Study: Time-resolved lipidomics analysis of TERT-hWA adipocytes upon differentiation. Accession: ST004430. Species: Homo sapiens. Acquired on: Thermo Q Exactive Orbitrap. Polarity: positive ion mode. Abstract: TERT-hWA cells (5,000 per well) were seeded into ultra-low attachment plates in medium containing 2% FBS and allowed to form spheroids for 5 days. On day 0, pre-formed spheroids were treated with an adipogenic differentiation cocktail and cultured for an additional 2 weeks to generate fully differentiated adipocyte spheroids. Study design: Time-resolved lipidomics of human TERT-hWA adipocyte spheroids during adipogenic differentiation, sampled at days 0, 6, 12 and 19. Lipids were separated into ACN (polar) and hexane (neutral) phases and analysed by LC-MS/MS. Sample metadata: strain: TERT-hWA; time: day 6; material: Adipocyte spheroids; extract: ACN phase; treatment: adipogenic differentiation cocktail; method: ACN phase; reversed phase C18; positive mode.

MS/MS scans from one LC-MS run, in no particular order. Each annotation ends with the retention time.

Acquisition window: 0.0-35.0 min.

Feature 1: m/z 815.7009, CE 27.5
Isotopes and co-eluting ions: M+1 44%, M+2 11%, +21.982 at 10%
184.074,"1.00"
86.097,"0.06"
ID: SM 42:1;O2, C47H95N2O6P, [M+H]+; sphingomyelin by its class-specific fragments. Only the total of carbons and double bonds is known. RT 16.2 min.

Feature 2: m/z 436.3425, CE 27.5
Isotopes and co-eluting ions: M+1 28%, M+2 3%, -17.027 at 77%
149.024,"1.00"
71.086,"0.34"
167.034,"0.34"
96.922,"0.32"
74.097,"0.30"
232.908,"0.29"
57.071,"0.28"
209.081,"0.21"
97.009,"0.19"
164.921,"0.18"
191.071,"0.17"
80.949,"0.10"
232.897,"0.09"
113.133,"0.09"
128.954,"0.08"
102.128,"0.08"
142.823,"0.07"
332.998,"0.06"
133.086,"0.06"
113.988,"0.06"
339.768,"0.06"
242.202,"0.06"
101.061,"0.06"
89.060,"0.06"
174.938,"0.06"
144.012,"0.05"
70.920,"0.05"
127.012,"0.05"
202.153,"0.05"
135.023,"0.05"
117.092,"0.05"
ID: Composition C26H46NO4+; not identified further. Likely class: Benzene and substituted derivatives. (p = 0.99). RT 24.7 min.

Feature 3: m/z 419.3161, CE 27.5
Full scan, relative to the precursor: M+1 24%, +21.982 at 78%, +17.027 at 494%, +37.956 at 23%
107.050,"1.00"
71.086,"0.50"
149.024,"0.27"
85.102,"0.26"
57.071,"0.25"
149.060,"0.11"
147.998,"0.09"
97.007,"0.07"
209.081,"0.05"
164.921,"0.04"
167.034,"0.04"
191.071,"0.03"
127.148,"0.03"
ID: Likely formula C26H42O4 ([M+H]+, ion C26H43O4+). (p = 0.98). RT 14.8 min.

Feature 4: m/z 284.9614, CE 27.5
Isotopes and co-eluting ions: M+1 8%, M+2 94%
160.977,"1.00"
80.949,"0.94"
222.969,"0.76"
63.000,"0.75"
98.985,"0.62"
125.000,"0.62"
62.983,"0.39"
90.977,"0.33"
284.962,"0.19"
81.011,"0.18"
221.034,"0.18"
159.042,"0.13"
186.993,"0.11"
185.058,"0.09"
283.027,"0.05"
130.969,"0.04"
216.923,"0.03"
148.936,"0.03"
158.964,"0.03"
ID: Best structure, with high confidence: Tris(2-chloroethyl) phosphate, O=P(OCCCl)(OCCCl)OCCCl (C6H12Cl3O4P, [M+H]+). Likely class: Organic phosphoric acids and derivatives. (p = 0.99). RT 23.6 min.
Ranked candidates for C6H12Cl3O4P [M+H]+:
  Tris(2-chloroethyl) phosphate, O=P(OCCCl)(OCCCl)OCCCl, p=0.99
  none of these, p=0.01

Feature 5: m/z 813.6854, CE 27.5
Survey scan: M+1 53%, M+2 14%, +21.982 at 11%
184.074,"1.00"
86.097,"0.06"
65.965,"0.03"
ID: SM 42:2;O2, C47H93N2O6P, [M+H]+; sphingomyelin by its class-specific fragments. Sum composition; the individual chains are not resolved. RT 14.2 min.

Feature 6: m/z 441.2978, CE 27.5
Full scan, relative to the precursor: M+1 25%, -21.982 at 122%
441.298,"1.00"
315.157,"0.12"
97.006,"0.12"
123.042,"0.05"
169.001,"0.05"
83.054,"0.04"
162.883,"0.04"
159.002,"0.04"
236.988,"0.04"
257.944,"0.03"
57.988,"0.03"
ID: Likely formula C26H42O4 ([M+Na]+, ion C26H42NaO4+). Another ion of the same compound would help confirm this. (p = 0.91). RT 20.9 min.
